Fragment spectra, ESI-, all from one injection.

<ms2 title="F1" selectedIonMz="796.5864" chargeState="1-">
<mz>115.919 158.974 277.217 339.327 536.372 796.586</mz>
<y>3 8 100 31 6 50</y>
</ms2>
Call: [M-H]- of PE 18:3_22:0, C45H84NO8P (rule-based lipid annotation). Elutes at 20.3 min. Energy setting: 21.5.
Peak formulas, by exact mass: 796.586 C45H83NO8P- (precursor) | 536.372 C27H55NO7P- | 339.327 C22H43O2- | 277.217 C18H29O2-

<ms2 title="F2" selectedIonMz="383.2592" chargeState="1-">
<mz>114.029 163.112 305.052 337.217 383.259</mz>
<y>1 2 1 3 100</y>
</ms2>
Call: Ion formula C25H35O3-; adduct and structure open. (p = 0.94). Elutes at 20.3 min. Energy setting: 21.5.
Possible structures for C25H36O3 [M-H]- (probability): CCOC(c1cc(C)cc(C(C)(C)C)c1O)c1cc(C)cc(C(C)(C)C)c1O 0.14 | something else 0.86
Peak formulas, by exact mass: 383.259 C25H35O3- (precursor) | 337.217 C23H29O2- | 163.112 C11H15O-

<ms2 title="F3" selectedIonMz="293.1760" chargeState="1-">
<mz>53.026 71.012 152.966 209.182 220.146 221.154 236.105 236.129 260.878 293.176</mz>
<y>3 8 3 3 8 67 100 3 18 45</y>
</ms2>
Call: C17H25O4-; most likely C17H26O4 as [M-H]-. No structure assigned. (p = 0.99). Elutes at 20.3 min. Energy setting: 21.5.
Possible structures for C17H26O4 [M-H]- (probability): CC(C)(C)C1=CC(O)(CCC(=O)O)C=C(C(C)(C)C)C1=O 0.37 | CCOC(=O)C1=CC(O)(C(C)(C)C)C(=O)C(C(C)(C)C)=C1 0.04 | (3,5-ditert-butyl-4-hydroxyphenyl) 3-hydroxypropanoate, CC(C)(C)c1cc(OC(=O)CCO)cc(C(C)(C)C)c1O 0.04 | something else 0.55
Peak formulas, by exact mass: 293.176 C17H25O4- (precursor) | 236.105 C13H16O4-• | 221.154 C14H21O2-

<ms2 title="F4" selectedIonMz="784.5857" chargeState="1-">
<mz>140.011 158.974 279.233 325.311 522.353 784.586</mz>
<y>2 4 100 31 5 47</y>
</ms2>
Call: Head-group and chain ions give phosphatidylethanolamine: PE 18:2_21:0, C44H84NO8P, [M-H]-. Elutes at 20.3 min. Energy setting: 21.5.
Peak formulas, by exact mass: 784.586 C44H83NO8P- (precursor) | 325.311 C21H41O2- | 279.233 C18H31O2-

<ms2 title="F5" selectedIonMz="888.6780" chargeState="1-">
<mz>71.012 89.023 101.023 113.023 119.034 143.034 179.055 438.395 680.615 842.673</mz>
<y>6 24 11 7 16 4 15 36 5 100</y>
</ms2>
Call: Ion formula C49H94NO12-; adduct and structure open. Likely class: Sphingolipids. (p = 0.99). Elutes at 20.4 min. Energy setting: 21.5.
Peak formulas, by exact mass: 842.673 C48H92NO10- | 438.395 C27H52NO3- | 179.055 C6H11O6-

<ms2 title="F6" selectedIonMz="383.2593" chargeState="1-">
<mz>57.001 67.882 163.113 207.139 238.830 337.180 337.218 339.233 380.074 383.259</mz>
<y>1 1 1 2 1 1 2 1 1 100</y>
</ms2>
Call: C25H35O3-; most likely C25H36O3 as [M-H]-. No structure assigned. Likely class: Benzene and substituted derivatives. (p = 0.96). Elutes at 20.5 min. Energy setting: 21.5.
Peak formulas, by exact mass: 383.259 C25H35O3- (precursor) | 339.233 C23H31O2- | 337.218 C23H29O2- | 207.139 C13H19O2- | 163.113 C11H15O-

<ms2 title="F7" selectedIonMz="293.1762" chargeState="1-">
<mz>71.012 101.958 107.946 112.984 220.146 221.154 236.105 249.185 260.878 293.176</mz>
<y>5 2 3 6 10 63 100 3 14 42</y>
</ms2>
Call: C17H25O4-; most likely C17H26O4 as [M-H]-. No structure assigned. (p = 0.99). Elutes at 20.5 min. Energy setting: 21.5.
Possible structures for C17H26O4 [M-H]- (probability): CC(C)(C)C1=CC(O)(CCC(=O)O)C=C(C(C)(C)C)C1=O 0.37 | CCOC(=O)C1=CC(O)(C(C)(C)C)C(=O)C(C(C)(C)C)=C1 0.04 | (3,5-ditert-butyl-4-hydroxyphenyl) 3-hydroxypropanoate, CC(C)(C)c1cc(OC(=O)CCO)cc(C(C)(C)C)c1O 0.04 | something else 0.55
Peak formulas, by exact mass: 293.176 C17H25O4- (precursor) | 236.105 C13H16O4-• | 221.154 C14H21O2-

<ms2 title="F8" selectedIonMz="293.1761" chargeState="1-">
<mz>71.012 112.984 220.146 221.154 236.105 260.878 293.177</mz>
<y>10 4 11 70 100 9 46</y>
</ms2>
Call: C17H25O4-; most likely C17H26O4 as [M-H]-. No structure assigned. (p = 0.99). Elutes at 20.7 min. Energy setting: 21.5.
Possible structures for C17H26O4 [M-H]- (probability): CC(C)(C)C1=CC(O)(CCC(=O)O)C=C(C(C)(C)C)C1=O 0.37 | CCOC(=O)C1=CC(O)(C(C)(C)C)C(=O)C(C(C)(C)C)=C1 0.04 | (3,5-ditert-butyl-4-hydroxyphenyl) 3-hydroxypropanoate, CC(C)(C)c1cc(OC(=O)CCO)cc(C(C)(C)C)c1O 0.04 | something else 0.55
Peak formulas, by exact mass: 293.177 C17H25O4- (precursor) | 236.105 C13H16O4-• | 221.154 C14H21O2- | 220.146 C14H20O2-•

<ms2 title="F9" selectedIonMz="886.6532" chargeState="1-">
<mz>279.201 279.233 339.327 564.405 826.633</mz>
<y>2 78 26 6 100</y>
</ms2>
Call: Level 3: PC 18:2_22:0 | C48H92NO8P | [M+HCOO]-. Elutes at 20.9 min. Energy setting: 21.5.
Peak formulas, by exact mass: 826.633 C47H89NO8P- | 339.327 C22H43O2- | 279.233 C18H31O2-

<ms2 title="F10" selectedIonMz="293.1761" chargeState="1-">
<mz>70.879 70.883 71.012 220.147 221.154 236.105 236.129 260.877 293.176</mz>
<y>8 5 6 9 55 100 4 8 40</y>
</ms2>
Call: C17H25O4-; most likely C17H26O4 as [M-H]-. No structure assigned. (p = 0.99). Elutes at 20.9 min. Energy setting: 21.5.
Possible structures for C17H26O4 [M-H]- (probability): CC(C)(C)C1=CC(O)(CCC(=O)O)C=C(C(C)(C)C)C1=O 0.37 | CCOC(=O)C1=CC(O)(C(C)(C)C)C(=O)C(C(C)(C)C)=C1 0.04 | (3,5-ditert-butyl-4-hydroxyphenyl) 3-hydroxypropanoate, CC(C)(C)c1cc(OC(=O)CCO)cc(C(C)(C)C)c1O 0.04 | something else 0.55
Peak formulas, by exact mass: 293.176 C17H25O4- (precursor) | 236.105 C13H16O4-• | 221.154 C14H21O2-

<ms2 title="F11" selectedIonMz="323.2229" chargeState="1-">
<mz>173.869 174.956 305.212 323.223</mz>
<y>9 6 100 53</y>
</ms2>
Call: Ion formula C19H31O4-; adduct and structure open. (p = 0.99). Elutes at 21.0 min. Energy setting: 21.5.
Peak formulas, by exact mass: 323.223 C19H31O4- (precursor) | 305.212 C19H29O3-

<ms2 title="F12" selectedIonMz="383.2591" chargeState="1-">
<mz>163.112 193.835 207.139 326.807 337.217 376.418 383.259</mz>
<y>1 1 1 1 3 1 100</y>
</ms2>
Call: C25H35O3-; most likely C25H36O3 as [M-H]-. No structure assigned. (p = 0.95). Elutes at 21.1 min. Energy setting: 21.5.
Peak formulas, by exact mass: 383.259 C25H35O3- (precursor) | 337.217 C23H29O2- | 207.139 C13H19O2- | 163.112 C11H15O-

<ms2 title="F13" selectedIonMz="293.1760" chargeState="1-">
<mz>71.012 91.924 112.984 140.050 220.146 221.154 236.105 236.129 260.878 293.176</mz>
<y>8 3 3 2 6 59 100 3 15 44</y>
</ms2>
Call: C17H25O4-; most likely C17H26O4 as [M-H]-. No structure assigned. (p = 0.99). Elutes at 21.1 min. Energy setting: 21.5.
Possible structures for C17H26O4 [M-H]- (probability): CC(C)(C)C1=CC(O)(CCC(=O)O)C=C(C(C)(C)C)C1=O 0.37 | CCOC(=O)C1=CC(O)(C(C)(C)C)C(=O)C(C(C)(C)C)=C1 0.04 | (3,5-ditert-butyl-4-hydroxyphenyl) 3-hydroxypropanoate, CC(C)(C)c1cc(OC(=O)CCO)cc(C(C)(C)C)c1O 0.04 | something else 0.55
Peak formulas, by exact mass: 293.176 C17H25O4- (precursor) | 236.105 C13H16O4-• | 221.154 C14H21O2-

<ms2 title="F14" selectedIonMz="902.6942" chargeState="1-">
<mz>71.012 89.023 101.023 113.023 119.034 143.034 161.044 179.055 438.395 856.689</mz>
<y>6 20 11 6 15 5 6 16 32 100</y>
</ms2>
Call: Ion formula C50H96NO12-; adduct and structure open. Likely class: Sphingolipids. (p = 0.99). Elutes at 21.2 min. Energy setting: 21.5.
Peak formulas, by exact mass: 856.689 C49H94NO10- | 438.395 C27H52NO3- | 143.034 C6H7O4-

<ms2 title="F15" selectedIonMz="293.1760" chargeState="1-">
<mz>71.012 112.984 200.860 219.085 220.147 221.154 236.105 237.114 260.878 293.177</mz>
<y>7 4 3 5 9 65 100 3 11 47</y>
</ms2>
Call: C17H25O4-; most likely C17H26O4 as [M-H]-. No structure assigned. (p = 0.99). Elutes at 21.3 min. Energy setting: 21.5.
Possible structures for C17H26O4 [M-H]- (probability): CC(C)(C)C1=CC(O)(CCC(=O)O)C=C(C(C)(C)C)C1=O 0.37 | CCOC(=O)C1=CC(O)(C(C)(C)C)C(=O)C(C(C)(C)C)=C1 0.04 | (3,5-ditert-butyl-4-hydroxyphenyl) 3-hydroxypropanoate, CC(C)(C)c1cc(OC(=O)CCO)cc(C(C)(C)C)c1O 0.04 | something else 0.55
Peak formulas, by exact mass: 293.177 C17H25O4- (precursor) | 236.105 C13H16O4-• | 221.154 C14H21O2-

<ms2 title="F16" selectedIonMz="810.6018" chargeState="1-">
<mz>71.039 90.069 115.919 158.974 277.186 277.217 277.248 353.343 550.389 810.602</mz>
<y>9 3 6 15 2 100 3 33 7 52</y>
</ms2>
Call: C46H85NO8P-; most likely C46H86NO8P as [M-H]-. No structure assigned. Likely class: Glycerophospholipids. (p = 0.97). Elutes at 21.4 min. Energy setting: 21.5.
Peak formulas, by exact mass: 810.602 C46H85NO8P- (precursor) | 550.389 C28H57NO7P- | 353.343 C23H45O2- | 277.217 C18H29O2-

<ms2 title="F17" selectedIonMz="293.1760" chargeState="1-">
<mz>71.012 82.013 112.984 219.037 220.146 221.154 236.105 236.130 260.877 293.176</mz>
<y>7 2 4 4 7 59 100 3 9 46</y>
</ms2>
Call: C17H25O4-; most likely C17H26O4 as [M-H]-. No structure assigned. (p = 0.99). Elutes at 21.5 min. Energy setting: 21.5.
Possible structures for C17H26O4 [M-H]- (probability): CC(C)(C)C1=CC(O)(CCC(=O)O)C=C(C(C)(C)C)C1=O 0.37 | CCOC(=O)C1=CC(O)(C(C)(C)C)C(=O)C(C(C)(C)C)=C1 0.04 | (3,5-ditert-butyl-4-hydroxyphenyl) 3-hydroxypropanoate, CC(C)(C)c1cc(OC(=O)CCO)cc(C(C)(C)C)c1O 0.04 | something else 0.55
Peak formulas, by exact mass: 293.176 C17H25O4- (precursor) | 236.105 C13H16O4-• | 221.154 C14H21O2-

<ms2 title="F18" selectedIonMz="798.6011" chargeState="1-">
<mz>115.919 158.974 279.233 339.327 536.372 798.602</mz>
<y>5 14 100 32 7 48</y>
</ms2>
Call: Lipid: PE 18:2_22:0 (C45H86NO8P, [M-H]-). Elutes at 21.5 min. Energy setting: 21.5.
Peak formulas, by exact mass: 798.602 C45H85NO8P- (precursor) | 536.372 C27H55NO7P- | 339.327 C22H43O2- | 279.233 C18H31O2-

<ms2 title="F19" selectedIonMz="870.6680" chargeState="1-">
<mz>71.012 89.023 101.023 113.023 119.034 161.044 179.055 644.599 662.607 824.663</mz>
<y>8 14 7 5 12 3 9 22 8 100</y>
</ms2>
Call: Ion formula C49H92NO11-; adduct and structure open. Likely class: Sphingolipids. (p = 1.00). Elutes at 21.6 min. Energy setting: 21.5.
Peak formulas, by exact mass: 824.663 C48H90NO9- | 644.599 C42H78NO3-

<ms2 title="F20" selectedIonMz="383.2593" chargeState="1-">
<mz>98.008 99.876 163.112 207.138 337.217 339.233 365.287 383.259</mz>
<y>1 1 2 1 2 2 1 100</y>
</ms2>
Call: C25H35O3-; most likely C25H36O3 as [M-H]-. No structure assigned. Likely class: Benzene and substituted derivatives. (p = 0.96). Elutes at 21.6 min. Energy setting: 21.5.
Peak formulas, by exact mass: 383.259 C25H35O3- (precursor) | 339.233 C23H31O2- | 337.217 C23H29O2- | 207.138 C13H19O2- | 163.112 C11H15O-

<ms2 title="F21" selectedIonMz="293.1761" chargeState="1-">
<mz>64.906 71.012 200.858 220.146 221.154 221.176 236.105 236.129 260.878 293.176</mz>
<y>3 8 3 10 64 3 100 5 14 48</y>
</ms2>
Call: Ion formula C17H25O4-; adduct and structure open. (p = 1.00). Elutes at 21.6 min. Energy setting: 21.5.
Peak formulas, by exact mass: 293.176 C17H25O4- (precursor) | 236.105 C13H16O4-• | 221.154 C14H21O2-

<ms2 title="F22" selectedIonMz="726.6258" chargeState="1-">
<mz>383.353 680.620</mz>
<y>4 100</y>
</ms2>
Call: Ion formula C43H84NO7-; adduct and structure open. (p = 0.97). Elutes at 21.8 min. Energy setting: 21.5.
Peak formulas, by exact mass: 680.620 C42H82NO5-

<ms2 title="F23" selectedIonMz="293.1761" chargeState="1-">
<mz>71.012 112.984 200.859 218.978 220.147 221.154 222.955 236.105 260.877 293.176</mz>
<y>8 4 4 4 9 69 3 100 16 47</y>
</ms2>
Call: C17H25O4-; most likely C17H26O4 as [M-H]-. No structure assigned. (p = 0.99). Elutes at 21.8 min. Energy setting: 21.5.
Possible structures for C17H26O4 [M-H]- (probability): CC(C)(C)C1=CC(O)(CCC(=O)O)C=C(C(C)(C)C)C1=O 0.37 | CCOC(=O)C1=CC(O)(C(C)(C)C)C(=O)C(C(C)(C)C)=C1 0.04 | (3,5-ditert-butyl-4-hydroxyphenyl) 3-hydroxypropanoate, CC(C)(C)c1cc(OC(=O)CCO)cc(C(C)(C)C)c1O 0.04 | something else 0.55
Peak formulas, by exact mass: 293.176 C17H25O4- (precursor) | 236.105 C13H16O4-• | 221.154 C14H21O2-

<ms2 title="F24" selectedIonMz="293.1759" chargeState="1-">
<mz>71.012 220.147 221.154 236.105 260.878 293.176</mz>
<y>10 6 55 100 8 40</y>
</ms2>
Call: C17H25O4-; most likely C17H26O4 as [M-H]-. No structure assigned. (p = 0.99). Elutes at 22.0 min. Energy setting: 21.5.
Possible structures for C17H26O4 [M-H]- (probability): CC(C)(C)C1=CC(O)(CCC(=O)O)C=C(C(C)(C)C)C1=O 0.37 | CCOC(=O)C1=CC(O)(C(C)(C)C)C(=O)C(C(C)(C)C)=C1 0.04 | (3,5-ditert-butyl-4-hydroxyphenyl) 3-hydroxypropanoate, CC(C)(C)c1cc(OC(=O)CCO)cc(C(C)(C)C)c1O 0.04 | something else 0.55
Peak formulas, by exact mass: 293.176 C17H25O4- (precursor) | 236.105 C13H16O4-• | 221.154 C14H21O2-

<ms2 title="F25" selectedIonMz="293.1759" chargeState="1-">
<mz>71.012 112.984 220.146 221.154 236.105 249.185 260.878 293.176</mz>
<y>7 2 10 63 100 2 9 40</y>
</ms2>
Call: C17H25O4-; most likely C17H26O4 as [M-H]-. No structure assigned. (p = 0.99). Elutes at 22.2 min. Energy setting: 21.5.
Possible structures for C17H26O4 [M-H]- (probability): CC(C)(C)C1=CC(O)(CCC(=O)O)C=C(C(C)(C)C)C1=O 0.37 | CCOC(=O)C1=CC(O)(C(C)(C)C)C(=O)C(C(C)(C)C)=C1 0.04 | (3,5-ditert-butyl-4-hydroxyphenyl) 3-hydroxypropanoate, CC(C)(C)c1cc(OC(=O)CCO)cc(C(C)(C)C)c1O 0.04 | something else 0.55
Peak formulas, by exact mass: 293.176 C17H25O4- (precursor) | 236.105 C13H16O4-• | 221.154 C14H21O2- | 220.146 C14H20O2-•

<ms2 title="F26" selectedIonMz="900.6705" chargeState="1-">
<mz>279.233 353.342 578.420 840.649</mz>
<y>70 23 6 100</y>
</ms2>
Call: [M+HCOO]- of PC 18:2_23:0, C49H94NO8P (rule-based lipid annotation). Elutes at 22.2 min. Energy setting: 21.5.
Peak formulas, by exact mass: 840.649 C48H91NO8P- | 578.420 C30H61NO7P- | 353.342 C23H45O2- | 279.233 C18H31O2-

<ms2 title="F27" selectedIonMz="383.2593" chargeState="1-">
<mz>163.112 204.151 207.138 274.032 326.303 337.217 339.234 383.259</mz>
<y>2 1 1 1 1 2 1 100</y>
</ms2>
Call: C25H35O3-; most likely C25H36O3 as [M-H]-. No structure assigned. Likely class: Benzene and substituted derivatives. (p = 0.97). Elutes at 22.4 min. Energy setting: 21.5.
Peak formulas, by exact mass: 383.259 C25H35O3- (precursor) | 339.234 C23H31O2- | 337.217 C23H29O2- | 163.112 C11H15O-

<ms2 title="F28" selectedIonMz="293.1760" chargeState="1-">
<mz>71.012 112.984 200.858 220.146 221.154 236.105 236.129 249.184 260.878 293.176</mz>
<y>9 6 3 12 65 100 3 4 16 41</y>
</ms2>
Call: C17H25O4-; most likely C17H26O4 as [M-H]-. No structure assigned. (p = 0.99). Elutes at 22.4 min. Energy setting: 21.5.
Possible structures for C17H26O4 [M-H]- (probability): CC(C)(C)C1=CC(O)(CCC(=O)O)C=C(C(C)(C)C)C1=O 0.37 | CCOC(=O)C1=CC(O)(C(C)(C)C)C(=O)C(C(C)(C)C)=C1 0.04 | (3,5-ditert-butyl-4-hydroxyphenyl) 3-hydroxypropanoate, CC(C)(C)c1cc(OC(=O)CCO)cc(C(C)(C)C)c1O 0.04 | something else 0.55
Peak formulas, by exact mass: 293.176 C17H25O4- (precursor) | 236.105 C13H16O4-• | 221.154 C14H21O2- | 220.146 C14H20O2-•

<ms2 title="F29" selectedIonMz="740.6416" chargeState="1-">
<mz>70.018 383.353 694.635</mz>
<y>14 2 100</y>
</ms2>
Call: Ion formula C44H86NO7-; adduct and structure open. Likely class: Sphingolipids. (p = 0.99). Elutes at 22.5 min. Energy setting: 21.5.
Peak formulas, by exact mass: 694.635 C43H84NO5-

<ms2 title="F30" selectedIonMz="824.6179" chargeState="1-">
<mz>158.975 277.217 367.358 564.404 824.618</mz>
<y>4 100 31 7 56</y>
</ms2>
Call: Lipid: PE 18:3_24:0 (C47H88NO8P, [M-H]-). Chain lengths come from the fragments; sn-positions and double-bond positions are open. Elutes at 22.6 min. Energy setting: 21.5.
Peak formulas, by exact mass: 824.618 C47H87NO8P- (precursor) | 564.404 C29H59NO7P- | 367.358 C24H47O2- | 277.217 C18H29O2-

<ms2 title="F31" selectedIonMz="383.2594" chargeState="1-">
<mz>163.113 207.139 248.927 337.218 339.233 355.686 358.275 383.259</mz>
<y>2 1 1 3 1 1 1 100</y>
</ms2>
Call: C25H35O3-; most likely C25H36O3 as [M-H]-. No structure assigned. Likely class: Benzene and substituted derivatives. (p = 0.98). Elutes at 22.6 min. Energy setting: 21.5.
Peak formulas, by exact mass: 383.259 C25H35O3- (precursor) | 339.233 C23H31O2- | 337.218 C23H29O2- | 207.139 C13H19O2- | 163.113 C11H15O-

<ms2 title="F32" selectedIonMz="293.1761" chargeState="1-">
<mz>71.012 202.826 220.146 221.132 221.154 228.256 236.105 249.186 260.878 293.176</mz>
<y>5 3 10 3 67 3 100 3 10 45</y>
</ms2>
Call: Ion formula C17H25O4-; adduct and structure open. (p = 1.00). Elutes at 22.6 min. Energy setting: 21.5.
Peak formulas, by exact mass: 293.176 C17H25O4- (precursor) | 236.105 C13H16O4-• | 221.154 C14H21O2-

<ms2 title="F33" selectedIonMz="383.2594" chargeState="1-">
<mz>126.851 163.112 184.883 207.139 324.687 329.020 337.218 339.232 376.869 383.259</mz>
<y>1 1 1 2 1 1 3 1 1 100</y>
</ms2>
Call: C25H35O3-; most likely C25H36O3 as [M-H]-. No structure assigned. Likely class: Benzene and substituted derivatives. (p = 0.96). Elutes at 22.8 min. Energy setting: 21.5.
Peak formulas, by exact mass: 383.259 C25H35O3- (precursor) | 337.218 C23H29O2- | 207.139 C13H19O2- | 163.112 C11H15O-

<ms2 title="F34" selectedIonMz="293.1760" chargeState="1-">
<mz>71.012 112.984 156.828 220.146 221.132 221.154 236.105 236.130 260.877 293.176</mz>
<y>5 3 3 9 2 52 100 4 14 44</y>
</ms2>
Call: C17H25O4-; most likely C17H26O4 as [M-H]-. No structure assigned. (p = 0.99). Elutes at 22.8 min. Energy setting: 21.5.
Possible structures for C17H26O4 [M-H]- (probability): CC(C)(C)C1=CC(O)(CCC(=O)O)C=C(C(C)(C)C)C1=O 0.37 | CCOC(=O)C1=CC(O)(C(C)(C)C)C(=O)C(C(C)(C)C)=C1 0.04 | (3,5-ditert-butyl-4-hydroxyphenyl) 3-hydroxypropanoate, CC(C)(C)c1cc(OC(=O)CCO)cc(C(C)(C)C)c1O 0.04 | something else 0.55
Peak formulas, by exact mass: 293.176 C17H25O4- (precursor) | 236.105 C13H16O4-• | 221.154 C14H21O2-

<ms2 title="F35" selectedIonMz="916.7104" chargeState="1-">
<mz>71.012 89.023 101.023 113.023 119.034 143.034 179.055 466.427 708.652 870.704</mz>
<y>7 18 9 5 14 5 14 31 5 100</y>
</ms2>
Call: Ion formula C51H98NO12-; adduct and structure open. Likely class: Sphingolipids. (p = 0.98). Elutes at 22.8 min. Energy setting: 21.5.
Peak formulas, by exact mass: 870.704 C50H96NO10- | 708.652 C44H86NO5- | 466.427 C29H56NO3- | 179.055 C6H11O6-

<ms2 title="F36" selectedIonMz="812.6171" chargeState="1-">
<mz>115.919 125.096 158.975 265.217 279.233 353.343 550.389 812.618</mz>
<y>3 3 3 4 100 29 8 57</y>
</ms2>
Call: Lipid: PE 18:2_23:0 (C46H88NO8P, [M-H]-). Double-bond positions are not determined. Elutes at 22.8 min. Energy setting: 21.5.
Peak formulas, by exact mass: 812.618 C46H87NO8P- (precursor) | 550.389 C28H57NO7P- | 353.343 C23H45O2- | 279.233 C18H31O2-

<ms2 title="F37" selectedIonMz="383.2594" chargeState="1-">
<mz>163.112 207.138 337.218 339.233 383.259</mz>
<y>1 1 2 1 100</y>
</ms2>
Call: C25H35O3-; most likely C25H36O3 as [M-H]-. No structure assigned. Likely class: Benzene and substituted derivatives. (p = 1.00). Elutes at 23.0 min. Energy setting: 21.5.
Peak formulas, by exact mass: 383.259 C25H35O3- (precursor) | 339.233 C23H31O2- | 337.218 C23H29O2- | 207.138 C13H19O2-

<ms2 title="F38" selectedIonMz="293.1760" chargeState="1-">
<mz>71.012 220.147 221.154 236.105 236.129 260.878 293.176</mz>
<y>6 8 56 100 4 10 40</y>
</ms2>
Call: C17H25O4-; most likely C17H26O4 as [M-H]-. No structure assigned. (p = 0.99). Elutes at 23.0 min. Energy setting: 21.5.
Possible structures for C17H26O4 [M-H]- (probability): CC(C)(C)C1=CC(O)(CCC(=O)O)C=C(C(C)(C)C)C1=O 0.37 | CCOC(=O)C1=CC(O)(C(C)(C)C)C(=O)C(C(C)(C)C)=C1 0.04 | (3,5-ditert-butyl-4-hydroxyphenyl) 3-hydroxypropanoate, CC(C)(C)c1cc(OC(=O)CCO)cc(C(C)(C)C)c1O 0.04 | something else 0.55
Peak formulas, by exact mass: 293.176 C17H25O4- (precursor) | 236.105 C13H16O4-• | 221.154 C14H21O2-

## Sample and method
Organism: Solanum lycopersicum
MS platform: Thermo Q Exactive Plus Orbitrap
Sample metadata: strain: Moneymaker; treatment: control (no waterlogging); method: C30 reversed phase, negative mode; material: roots; extract: isopropanol/chloroform/methanol lipid extraction
Project: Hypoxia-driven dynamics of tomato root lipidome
